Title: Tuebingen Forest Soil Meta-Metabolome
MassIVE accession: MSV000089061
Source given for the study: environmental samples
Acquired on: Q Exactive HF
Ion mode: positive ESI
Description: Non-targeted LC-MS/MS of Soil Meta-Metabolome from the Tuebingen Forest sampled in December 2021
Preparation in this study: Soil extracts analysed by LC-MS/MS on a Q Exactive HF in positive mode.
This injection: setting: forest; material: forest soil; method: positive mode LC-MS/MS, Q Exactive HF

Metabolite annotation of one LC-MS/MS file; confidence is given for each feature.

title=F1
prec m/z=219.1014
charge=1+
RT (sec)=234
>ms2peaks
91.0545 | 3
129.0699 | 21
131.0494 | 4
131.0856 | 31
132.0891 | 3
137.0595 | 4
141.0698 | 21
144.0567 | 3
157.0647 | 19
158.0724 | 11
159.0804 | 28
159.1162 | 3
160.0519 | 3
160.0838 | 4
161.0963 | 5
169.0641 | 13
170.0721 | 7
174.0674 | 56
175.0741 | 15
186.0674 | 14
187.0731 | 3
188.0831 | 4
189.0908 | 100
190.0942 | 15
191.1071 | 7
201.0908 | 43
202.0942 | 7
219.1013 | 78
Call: Composition C13H15O3+; not identified further. Confidence 1.00.
Fragment ions: 219.1013: C13H15O3+ precursor | 201.0908: C13H13O2+ | 191.1071: C12H15O2+ | 189.0908: C12H13O2+ | 186.0674: C12H10O2+• | 174.0674: C11H10O2+• | 169.0641: C12H9O+ | 161.0963: C11H13O+ | 159.0804: C11H11O+ | 158.0724: C11H10O+• | 157.0647: C11H9O+ | 141.0698: C11H9+ | 129.0699: C10H9+

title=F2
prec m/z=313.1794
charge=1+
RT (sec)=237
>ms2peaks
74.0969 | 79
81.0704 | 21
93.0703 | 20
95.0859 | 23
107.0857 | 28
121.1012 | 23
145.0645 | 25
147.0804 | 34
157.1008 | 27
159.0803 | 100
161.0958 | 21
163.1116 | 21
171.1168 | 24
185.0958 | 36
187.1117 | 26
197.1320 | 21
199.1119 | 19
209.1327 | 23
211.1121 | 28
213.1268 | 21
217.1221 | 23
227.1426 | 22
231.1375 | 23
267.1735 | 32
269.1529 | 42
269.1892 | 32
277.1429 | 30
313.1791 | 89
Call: Composition C20H25O3+; not identified further. Confidence 1.00.
Fragment ions: 313.1791: C20H25O3+ precursor | 269.1529: C18H21O2+ | 231.1375: C15H19O2+ | 227.1426: C16H19O+ | 217.1221: C14H17O2+ | 213.1268: C15H17O+ | 211.1121: C15H15O+ | 209.1327: C16H17+ | 199.1119: C14H15O+ | 197.1320: C15H17+ | 187.1117: C13H15O+ | 185.0958: C13H13O+ | 163.1116: C11H15O+ | 161.0958: C11H13O+ | 159.0803: C11H11O+ | 145.0645: C10H9O+ | 107.0857: C8H11+ | 95.0859: C7H11+ | 93.0703: C7H9+ | 81.0704: C6H9+

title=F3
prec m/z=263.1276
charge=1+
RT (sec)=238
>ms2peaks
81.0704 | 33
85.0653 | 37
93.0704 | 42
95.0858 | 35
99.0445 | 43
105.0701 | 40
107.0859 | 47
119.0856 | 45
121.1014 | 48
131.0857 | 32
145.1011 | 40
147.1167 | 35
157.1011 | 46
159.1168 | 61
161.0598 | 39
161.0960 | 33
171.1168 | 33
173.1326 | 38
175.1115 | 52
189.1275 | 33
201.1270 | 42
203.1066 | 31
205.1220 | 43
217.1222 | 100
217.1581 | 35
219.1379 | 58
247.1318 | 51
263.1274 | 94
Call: Level 3: related to the [M+H]+ ion of Burrodin, C=C1C(=O)OC2CC(C)C3C(O)CC(=O)C3(C)CC12, with -H2 (-2.0157 Da). So [M+H]+ of C15H18O4. The scaffold is a hypothesis.
Fragment ions: 263.1274: C15H19O4+ precursor | 219.1379: C14H19O2+ | 217.1222: C14H17O2+ | 205.1220: C13H17O2+ | 203.1066: C13H15O2+ | 201.1270: C14H17O+ | 189.1275: C13H17O+ | 175.1115: C12H15O+ | 161.0960: C11H13O+ | 119.0856: C9H11+ | 107.0859: C8H11+ | 105.0701: C8H9+ | 95.0858: C7H11+ | 93.0704: C7H9+ | 81.0704: C6H9+

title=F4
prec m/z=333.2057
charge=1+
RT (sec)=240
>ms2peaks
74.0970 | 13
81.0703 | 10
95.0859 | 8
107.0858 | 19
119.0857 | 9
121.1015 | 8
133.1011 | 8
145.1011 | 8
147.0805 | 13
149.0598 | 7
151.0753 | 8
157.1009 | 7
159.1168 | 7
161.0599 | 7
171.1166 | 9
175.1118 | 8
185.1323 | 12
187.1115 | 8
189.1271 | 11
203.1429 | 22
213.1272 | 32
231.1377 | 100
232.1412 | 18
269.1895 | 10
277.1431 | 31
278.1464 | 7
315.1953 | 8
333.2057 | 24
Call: Composition C20H29O4+; not identified further. Confidence 1.00.
Fragment ions: 333.2057: C20H29O4+ precursor | 315.1953: C20H27O3+ | 277.1431: C16H21O4+ | 269.1895: C19H25O+ | 231.1377: C15H19O2+ | 213.1272: C15H17O+ | 203.1429: C14H19O+ | 189.1271: C13H17O+ | 187.1115: C13H15O+ | 185.1323: C14H17+ | 175.1118: C12H15O+ | 161.0599: C10H9O2+ | 151.0753: C9H11O2+ | 149.0598: C9H9O2+ | 119.0857: C9H11+ | 107.0858: C8H11+ | 95.0859: C7H11+ | 81.0703: C6H9+

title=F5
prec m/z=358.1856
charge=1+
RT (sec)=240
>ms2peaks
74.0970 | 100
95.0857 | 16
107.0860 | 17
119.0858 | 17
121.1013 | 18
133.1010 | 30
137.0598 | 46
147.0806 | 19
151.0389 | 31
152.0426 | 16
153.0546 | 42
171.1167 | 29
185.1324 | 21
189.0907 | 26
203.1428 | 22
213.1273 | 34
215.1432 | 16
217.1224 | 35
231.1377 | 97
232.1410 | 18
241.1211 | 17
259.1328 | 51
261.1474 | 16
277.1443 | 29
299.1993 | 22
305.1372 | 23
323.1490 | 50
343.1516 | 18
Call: Composition C17H28NO7+; not identified further. Confidence 0.98.
Fragment ions: 323.1490: C17H23O6+ | 277.1443: C16H21O4+ | 259.1328: C16H19O3+ | 231.1377: C15H19O2+ | 217.1224: C14H17O2+ | 215.1432: C15H19O+ | 213.1273: C15H17O+ | 203.1428: C14H19O+ | 189.0907: C12H13O2+ | 185.1324: C14H17+ | 153.0546: C8H9O3+ | 151.0389: C8H7O3+ | 137.0598: C8H9O2+ | 119.0858: C9H11+ | 107.0860: C8H11+ | 95.0857: C7H11+

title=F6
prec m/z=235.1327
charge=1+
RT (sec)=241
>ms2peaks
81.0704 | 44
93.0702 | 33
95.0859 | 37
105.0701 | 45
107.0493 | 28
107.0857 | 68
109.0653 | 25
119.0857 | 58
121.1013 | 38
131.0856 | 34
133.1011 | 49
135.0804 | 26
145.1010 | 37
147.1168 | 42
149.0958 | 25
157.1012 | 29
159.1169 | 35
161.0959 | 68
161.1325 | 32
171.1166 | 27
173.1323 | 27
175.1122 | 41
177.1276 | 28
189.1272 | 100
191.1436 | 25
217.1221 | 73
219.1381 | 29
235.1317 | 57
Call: Level 3: related to the [M+H-2H2O]+ ion of artemisinin, CC1CCC2C(C)C(=O)OC3OC4(C)CCC1C32OO4, with -C (-12.0000 Da). That gives C14H19O3+. The link is tentative.
Fragment ions: 235.1317: C14H19O3+ precursor | 217.1221: C14H17O2+ | 191.1436: C13H19O+ | 189.1272: C13H17O+ | 177.1276: C12H17O+ | 175.1122: C12H15O+ | 161.1325: C12H17+ | 161.0959: C11H13O+ | 135.0804: C9H11O+ | 119.0857: C9H11+ | 109.0653: C7H9O+ | 107.0857: C8H11+ | 105.0701: C8H9+ | 95.0859: C7H11+ | 93.0702: C7H9+ | 81.0704: C6H9+

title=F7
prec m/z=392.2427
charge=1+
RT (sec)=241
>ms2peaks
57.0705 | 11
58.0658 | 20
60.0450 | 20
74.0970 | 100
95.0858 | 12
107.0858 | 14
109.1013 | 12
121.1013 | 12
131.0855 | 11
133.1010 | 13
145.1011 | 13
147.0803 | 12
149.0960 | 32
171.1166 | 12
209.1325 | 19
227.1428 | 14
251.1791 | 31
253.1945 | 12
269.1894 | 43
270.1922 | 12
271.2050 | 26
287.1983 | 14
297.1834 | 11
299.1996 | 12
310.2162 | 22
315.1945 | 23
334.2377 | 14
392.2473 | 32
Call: Composition C22H34NO5+; not identified further. Confidence 1.00.
Fragment ions: 392.2473: C22H34NO5+ precursor | 334.2377: C20H32NO3+ | 310.2162: C21H28NO+ | 271.2050: C19H27O+ | 269.1894: C19H25O+ | 253.1945: C19H25+ | 251.1791: C19H23+ | 227.1428: C16H19O+ | 209.1325: C16H17+ | 109.1013: C8H13+ | 107.0858: C8H11+ | 95.0858: C7H11+ | 74.0970: C4H12N+ | 60.0450: C2H6NO+ | 58.0658: C3H8N+ | 57.0705: C4H9+

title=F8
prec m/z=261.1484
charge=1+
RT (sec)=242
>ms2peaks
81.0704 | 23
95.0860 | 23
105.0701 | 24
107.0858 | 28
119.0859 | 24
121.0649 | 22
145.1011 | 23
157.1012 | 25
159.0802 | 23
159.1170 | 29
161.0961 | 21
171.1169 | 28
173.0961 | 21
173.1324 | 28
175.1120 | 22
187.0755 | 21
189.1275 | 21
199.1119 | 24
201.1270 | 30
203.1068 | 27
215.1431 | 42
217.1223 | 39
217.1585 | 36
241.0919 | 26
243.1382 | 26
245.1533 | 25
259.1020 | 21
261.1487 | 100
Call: Composition C16H21O3+; not identified further. Confidence 1.00. May be an in-source fragment of F5.
Fragment ions: 261.1487: C16H21O3+ precursor | 243.1382: C16H19O2+ | 217.1585: C15H21O+ | 217.1223: C14H17O2+ | 215.1431: C15H19O+ | 203.1068: C13H15O2+ | 201.1270: C14H17O+ | 199.1119: C14H15O+ | 189.1275: C13H17O+ | 187.0755: C12H11O2+ | 175.1120: C12H15O+ | 173.0961: C12H13O+ | 161.0961: C11H13O+ | 159.0802: C11H11O+ | 121.0649: C8H9O+ | 119.0859: C9H11+ | 107.0858: C8H11+ | 105.0701: C8H9+ | 95.0860: C7H11+ | 81.0704: C6H9+

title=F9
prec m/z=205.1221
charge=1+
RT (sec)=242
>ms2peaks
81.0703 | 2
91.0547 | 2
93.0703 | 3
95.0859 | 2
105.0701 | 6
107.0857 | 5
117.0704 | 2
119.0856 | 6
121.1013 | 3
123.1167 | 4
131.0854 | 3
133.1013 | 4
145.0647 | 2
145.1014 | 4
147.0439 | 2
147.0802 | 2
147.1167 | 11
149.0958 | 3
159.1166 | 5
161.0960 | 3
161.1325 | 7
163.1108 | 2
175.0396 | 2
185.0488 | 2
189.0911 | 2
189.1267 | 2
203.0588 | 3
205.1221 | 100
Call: Composition C13H17O2+; not identified further. Confidence 0.99. Co-elutes with F3, which gives this ion as a fragment: possibly formed in the source.
Fragment ions: 205.1221: C13H17O2+ precursor | 189.0911: C12H13O2+ | 161.1325: C12H17+ | 161.0960: C11H13O+ | 147.0439: C9H7O2+ | 145.0647: C10H9O+ | 123.1167: C9H15+ | 119.0856: C9H11+ | 117.0704: C9H9+ | 107.0857: C8H11+ | 105.0701: C8H9+ | 95.0859: C7H11+ | 93.0703: C7H9+ | 91.0547: C7H7+ | 81.0703: C6H9+

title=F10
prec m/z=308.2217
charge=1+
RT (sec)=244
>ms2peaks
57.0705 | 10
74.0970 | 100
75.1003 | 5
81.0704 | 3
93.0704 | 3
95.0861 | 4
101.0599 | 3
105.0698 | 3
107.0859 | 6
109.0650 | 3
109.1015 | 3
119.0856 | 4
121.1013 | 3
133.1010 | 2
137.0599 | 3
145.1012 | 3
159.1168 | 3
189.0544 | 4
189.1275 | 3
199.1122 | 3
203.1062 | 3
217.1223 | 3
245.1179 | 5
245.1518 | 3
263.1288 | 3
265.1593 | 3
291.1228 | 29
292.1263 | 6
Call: Composition C18H30NO3+; not identified further. Confidence 1.00.
Fragment ions: 107.0859: C8H11+ | 57.0705: C4H9+

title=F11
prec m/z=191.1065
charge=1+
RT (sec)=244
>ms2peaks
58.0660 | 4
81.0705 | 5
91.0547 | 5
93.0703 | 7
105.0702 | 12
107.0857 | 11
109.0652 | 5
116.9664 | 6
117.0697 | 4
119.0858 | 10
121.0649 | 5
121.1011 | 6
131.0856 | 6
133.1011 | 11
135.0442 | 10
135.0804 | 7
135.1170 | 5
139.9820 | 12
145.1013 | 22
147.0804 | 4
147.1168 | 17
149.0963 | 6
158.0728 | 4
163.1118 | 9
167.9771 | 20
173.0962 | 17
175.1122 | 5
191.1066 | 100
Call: Composition C12H15O2+; not identified further. Confidence 1.00.
Fragment ions: 191.1066: C12H15O2+ precursor | 173.0962: C12H13O+ | 163.1118: C11H15O+ | 158.0728: C11H10O+• | 135.0804: C9H11O+ | 135.0442: C8H7O2+ | 121.0649: C8H9O+ | 119.0858: C9H11+ | 117.0697: C9H9+ | 109.0652: C7H9O+ | 107.0857: C8H11+ | 105.0702: C8H9+ | 93.0703: C7H9+ | 91.0547: C7H7+ | 81.0705: C6H9+

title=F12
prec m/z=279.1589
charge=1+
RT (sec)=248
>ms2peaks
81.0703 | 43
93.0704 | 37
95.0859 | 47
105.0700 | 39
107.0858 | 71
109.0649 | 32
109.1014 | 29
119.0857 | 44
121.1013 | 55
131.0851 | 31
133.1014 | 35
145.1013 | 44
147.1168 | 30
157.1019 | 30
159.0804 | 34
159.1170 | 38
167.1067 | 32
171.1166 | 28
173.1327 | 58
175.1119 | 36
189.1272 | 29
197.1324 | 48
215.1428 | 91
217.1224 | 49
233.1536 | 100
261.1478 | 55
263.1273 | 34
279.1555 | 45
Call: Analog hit: Burrodin | C=C1C(=O)OC2CC(C)C3C(O)CC(=O)C3(C)CC12 | [M+H]+ | delta +14.0157 | +CH2. Ion C16H23O4+, neutral C16H22O4. The scaffold is a hypothesis.
Fragment ions: 261.1478: C16H21O3+ | 233.1536: C15H21O2+ | 217.1224: C14H17O2+ | 215.1428: C15H19O+ | 197.1324: C15H17+ | 189.1272: C13H17O+ | 175.1119: C12H15O+ | 159.0804: C11H11O+ | 119.0857: C9H11+ | 109.1014: C8H13+ | 109.0649: C7H9O+ | 107.0858: C8H11+ | 105.0700: C8H9+ | 95.0859: C7H11+ | 93.0704: C7H9+ | 81.0703: C6H9+

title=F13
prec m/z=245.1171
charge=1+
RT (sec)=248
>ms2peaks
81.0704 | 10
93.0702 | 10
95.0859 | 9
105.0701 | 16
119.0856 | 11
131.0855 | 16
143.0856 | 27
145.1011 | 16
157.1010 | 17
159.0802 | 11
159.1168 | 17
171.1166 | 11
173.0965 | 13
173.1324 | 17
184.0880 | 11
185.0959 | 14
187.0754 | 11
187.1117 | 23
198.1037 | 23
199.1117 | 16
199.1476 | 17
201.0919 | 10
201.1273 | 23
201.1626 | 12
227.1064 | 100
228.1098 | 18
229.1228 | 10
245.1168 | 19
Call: Composition C15H17O3+; not identified further. Confidence 1.00.
Fragment ions: 245.1168: C15H17O3+ precursor | 227.1064: C15H15O2+ | 201.1273: C14H17O+ | 201.0919: C13H13O2+ | 199.1117: C14H15O+ | 198.1037: C14H14O+• | 187.1117: C13H15O+ | 187.0754: C12H11O2+ | 185.0959: C13H13O+ | 184.0880: C13H12O+• | 173.0965: C12H13O+ | 159.0802: C11H11O+ | 143.0856: C11H11+ | 119.0856: C9H11+ | 105.0701: C8H9+ | 95.0859: C7H11+ | 93.0702: C7H9+ | 81.0704: C6H9+

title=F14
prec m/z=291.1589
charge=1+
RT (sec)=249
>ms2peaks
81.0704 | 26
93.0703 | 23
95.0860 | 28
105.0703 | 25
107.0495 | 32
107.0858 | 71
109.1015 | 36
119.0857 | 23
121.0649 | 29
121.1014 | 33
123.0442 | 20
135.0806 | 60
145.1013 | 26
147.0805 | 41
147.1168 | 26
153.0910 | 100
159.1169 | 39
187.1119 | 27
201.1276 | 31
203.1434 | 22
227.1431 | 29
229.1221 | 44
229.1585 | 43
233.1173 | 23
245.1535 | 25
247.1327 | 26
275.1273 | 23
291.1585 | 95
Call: Composition C17H23O4+; not identified further. Confidence 1.00.
Fragment ions: 291.1585: C17H23O4+ precursor | 275.1273: C16H19O4+ | 247.1327: C15H19O3+ | 245.1535: C16H21O2+ | 233.1173: C14H17O3+ | 229.1585: C16H21O+ | 229.1221: C15H17O2+ | 227.1431: C16H19O+ | 203.1434: C14H19O+ | 201.1276: C14H17O+ | 187.1119: C13H15O+ | 153.0910: C9H13O2+ | 135.0806: C9H11O+ | 123.0442: C7H7O2+ | 121.0649: C8H9O+ | 119.0857: C9H11+ | 109.1015: C8H13+ | 107.0858: C8H11+ | 107.0495: C7H7O+ | 105.0703: C8H9+ | 95.0860: C7H11+ | 93.0703: C7H9+ | 81.0704: C6H9+

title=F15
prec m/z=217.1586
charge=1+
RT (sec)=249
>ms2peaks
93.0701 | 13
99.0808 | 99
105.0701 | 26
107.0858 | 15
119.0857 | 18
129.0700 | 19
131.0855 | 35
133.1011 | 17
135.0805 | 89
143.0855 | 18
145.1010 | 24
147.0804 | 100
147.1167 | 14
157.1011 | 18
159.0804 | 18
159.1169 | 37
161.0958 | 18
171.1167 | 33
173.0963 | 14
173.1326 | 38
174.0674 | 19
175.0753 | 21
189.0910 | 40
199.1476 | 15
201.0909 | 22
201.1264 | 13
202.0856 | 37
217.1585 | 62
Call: Composition C15H21O+; not identified further. Confidence 1.00.
Fragment ions: 217.1585: C15H21O+ precursor | 199.1476: C15H19+ | 173.0963: C12H13O+ | 161.0958: C11H13O+ | 159.0804: C11H11O+ | 143.0855: C11H11+ | 135.0805: C9H11O+ | 129.0700: C10H9+ | 119.0857: C9H11+ | 107.0858: C8H11+ | 105.0701: C8H9+ | 99.0808: C6H11O+ | 93.0701: C7H9+

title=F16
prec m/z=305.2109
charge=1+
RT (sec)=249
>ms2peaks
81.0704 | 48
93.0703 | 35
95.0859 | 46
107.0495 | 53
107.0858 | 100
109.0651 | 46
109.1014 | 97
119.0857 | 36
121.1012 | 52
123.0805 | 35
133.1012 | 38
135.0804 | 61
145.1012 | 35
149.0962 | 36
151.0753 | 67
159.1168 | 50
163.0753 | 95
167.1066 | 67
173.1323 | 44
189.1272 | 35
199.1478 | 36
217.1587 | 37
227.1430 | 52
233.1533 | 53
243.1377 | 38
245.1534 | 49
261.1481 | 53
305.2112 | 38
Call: Composition C19H29O3+; not identified further. Confidence 1.00.
Fragment ions: 305.2112: C19H29O3+ precursor | 261.1481: C16H21O3+ | 245.1534: C16H21O2+ | 243.1377: C16H19O2+ | 233.1533: C15H21O2+ | 227.1430: C16H19O+ | 217.1587: C15H21O+ | 199.1478: C15H19+ | 189.1272: C13H17O+ | 167.1066: C10H15O2+ | 163.0753: C10H11O2+ | 151.0753: C9H11O2+ | 135.0804: C9H11O+ | 123.0805: C8H11O+ | 119.0857: C9H11+ | 109.1014: C8H13+ | 109.0651: C7H9O+ | 107.0858: C8H11+ | 107.0495: C7H7O+ | 95.0859: C7H11+ | 93.0703: C7H9+ | 81.0704: C6H9+

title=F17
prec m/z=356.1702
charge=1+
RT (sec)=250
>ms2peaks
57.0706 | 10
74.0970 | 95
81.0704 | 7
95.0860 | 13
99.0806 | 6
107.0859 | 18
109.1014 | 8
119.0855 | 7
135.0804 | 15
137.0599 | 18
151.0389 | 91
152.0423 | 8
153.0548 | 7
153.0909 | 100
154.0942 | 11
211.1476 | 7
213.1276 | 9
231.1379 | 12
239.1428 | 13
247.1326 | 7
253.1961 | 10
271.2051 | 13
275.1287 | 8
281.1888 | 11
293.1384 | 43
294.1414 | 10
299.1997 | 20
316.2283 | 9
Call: Composition C17H26NO7+; not identified further. Confidence 0.98.
Fragment ions: 293.1384: C16H21O5+ | 275.1287: C16H19O4+ | 247.1326: C15H19O3+ | 231.1379: C15H19O2+ | 213.1276: C15H17O+ | 211.1476: C16H19+ | 153.0909: C9H13O2+ | 153.0548: C8H9O3+ | 151.0389: C8H7O3+ | 137.0599: C8H9O2+ | 135.0804: C9H11O+ | 119.0855: C9H11+ | 109.1014: C8H13+ | 107.0859: C8H11+ | 99.0806: C6H11O+ | 95.0860: C7H11+ | 81.0704: C6H9+ | 57.0706: C4H9+

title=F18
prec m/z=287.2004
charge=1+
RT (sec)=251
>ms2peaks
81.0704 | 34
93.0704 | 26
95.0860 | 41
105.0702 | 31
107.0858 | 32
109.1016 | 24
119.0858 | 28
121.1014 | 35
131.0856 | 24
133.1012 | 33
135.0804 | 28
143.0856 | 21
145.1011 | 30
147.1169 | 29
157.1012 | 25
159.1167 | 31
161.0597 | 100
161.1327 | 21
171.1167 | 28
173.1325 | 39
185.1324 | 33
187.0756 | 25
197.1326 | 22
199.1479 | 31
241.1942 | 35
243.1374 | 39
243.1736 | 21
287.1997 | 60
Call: Composition C19H27O2+; not identified further. Confidence 1.00.
Fragment ions: 287.1997: C19H27O2+ precursor | 243.1736: C17H23O+ | 243.1374: C16H19O2+ | 199.1479: C15H19+ | 197.1326: C15H17+ | 187.0756: C12H11O2+ | 185.1324: C14H17+ | 161.1327: C12H17+ | 161.0597: C10H9O2+ | 143.0856: C11H11+ | 135.0804: C9H11O+ | 119.0858: C9H11+ | 109.1016: C8H13+ | 107.0858: C8H11+ | 105.0702: C8H9+ | 95.0860: C7H11+ | 93.0704: C7H9+ | 81.0704: C6H9+

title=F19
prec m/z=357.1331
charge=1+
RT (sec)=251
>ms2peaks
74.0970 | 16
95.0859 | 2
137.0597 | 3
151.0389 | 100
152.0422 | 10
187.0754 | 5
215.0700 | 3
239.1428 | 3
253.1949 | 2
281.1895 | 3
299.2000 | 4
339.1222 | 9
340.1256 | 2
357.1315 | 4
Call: Ion C20H21O6+, likely [M+H]+ of C20H20O6; structure open. Confidence 0.88.
Fragment ions: 357.1315: C20H21O6+ precursor | 339.1222: C20H19O5+ | 187.0754: C12H11O2+ | 151.0389: C8H7O3+

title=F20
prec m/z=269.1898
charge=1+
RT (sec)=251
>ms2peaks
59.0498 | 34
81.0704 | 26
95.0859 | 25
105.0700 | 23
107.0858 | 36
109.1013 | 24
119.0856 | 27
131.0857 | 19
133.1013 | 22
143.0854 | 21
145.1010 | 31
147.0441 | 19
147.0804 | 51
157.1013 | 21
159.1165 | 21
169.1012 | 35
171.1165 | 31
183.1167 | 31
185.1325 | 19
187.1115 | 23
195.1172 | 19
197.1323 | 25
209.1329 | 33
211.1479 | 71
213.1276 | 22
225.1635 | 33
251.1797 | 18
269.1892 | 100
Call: Composition C19H25O+; not identified further. Confidence 1.00.
Fragment ions: 269.1892: C19H25O+ precursor | 251.1797: C19H23+ | 225.1635: C17H21+ | 213.1276: C15H17O+ | 211.1479: C16H19+ | 209.1329: C16H17+ | 197.1323: C15H17+ | 195.1172: C15H15+ | 187.1115: C13H15O+ | 185.1325: C14H17+ | 183.1167: C14H15+ | 169.1012: C13H13+ | 143.0854: C11H11+ | 119.0856: C9H11+ | 109.1013: C8H13+ | 107.0858: C8H11+ | 105.0700: C8H9+ | 95.0859: C7H11+ | 81.0704: C6H9+ | 59.0498: C3H7O+

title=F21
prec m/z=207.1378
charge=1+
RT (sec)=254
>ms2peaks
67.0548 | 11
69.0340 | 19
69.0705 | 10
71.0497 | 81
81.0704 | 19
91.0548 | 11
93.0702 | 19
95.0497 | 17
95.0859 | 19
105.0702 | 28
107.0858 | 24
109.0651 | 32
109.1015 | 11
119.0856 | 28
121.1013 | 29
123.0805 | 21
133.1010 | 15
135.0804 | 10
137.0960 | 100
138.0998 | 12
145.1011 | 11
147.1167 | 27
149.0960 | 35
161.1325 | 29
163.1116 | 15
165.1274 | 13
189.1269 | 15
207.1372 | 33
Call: Composition C13H19O2+; not identified further. Confidence 1.00.
Ranked candidates for C13H18O2 [M+H]+: 0.10 CC1=CCC2(O1)C(C)=CC(=O)CC2(C)C | 0.10 3,5,5-trimethyl-4-[(E)-3-oxobut-1-enyl]cyclohex-2-en-1-one, CC(=O)C=CC1C(C)=CC(=O)CC1(C)C | 0.07 4-Oxo-b-ionone, CC(=O)C=CC1=C(C)C(=O)CCC1(C)C | 0.73 something else
Fragment ions: 207.1372: C13H19O2+ precursor | 189.1269: C13H17O+ | 165.1274: C11H17O+ | 163.1116: C11H15O+ | 161.1325: C12H17+ | 137.0960: C9H13O+ | 135.0804: C9H11O+ | 123.0805: C8H11O+ | 119.0856: C9H11+ | 109.1015: C8H13+ | 109.0651: C7H9O+ | 107.0858: C8H11+ | 105.0702: C8H9+ | 95.0859: C7H11+ | 95.0497: C6H7O+ | 93.0702: C7H9+ | 91.0548: C7H7+ | 81.0704: C6H9+ | 71.0497: C4H7O+ | 69.0705: C5H9+ | 69.0340: C4H5O+ | 67.0548: C5H7+

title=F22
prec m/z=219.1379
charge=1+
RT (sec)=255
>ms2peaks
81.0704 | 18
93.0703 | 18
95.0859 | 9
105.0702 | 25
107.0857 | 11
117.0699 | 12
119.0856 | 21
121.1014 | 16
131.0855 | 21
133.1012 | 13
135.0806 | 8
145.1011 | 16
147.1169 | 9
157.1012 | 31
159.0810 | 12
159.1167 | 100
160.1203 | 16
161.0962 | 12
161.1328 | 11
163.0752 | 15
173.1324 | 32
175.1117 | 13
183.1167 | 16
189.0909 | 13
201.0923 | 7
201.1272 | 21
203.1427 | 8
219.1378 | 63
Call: Composition C14H19O2+; not identified further. Confidence 1.00.
Fragment ions: 219.1378: C14H19O2+ precursor | 201.1272: C14H17O+ | 189.0909: C12H13O2+ | 183.1167: C14H15+ | 175.1117: C12H15O+ | 163.0752: C10H11O2+ | 161.1328: C12H17+ | 161.0962: C11H13O+ | 159.0810: C11H11O+ | 135.0806: C9H11O+ | 119.0856: C9H11+ | 117.0699: C9H9+ | 107.0857: C8H11+ | 105.0702: C8H9+ | 95.0859: C7H11+ | 93.0703: C7H9+ | 81.0704: C6H9+
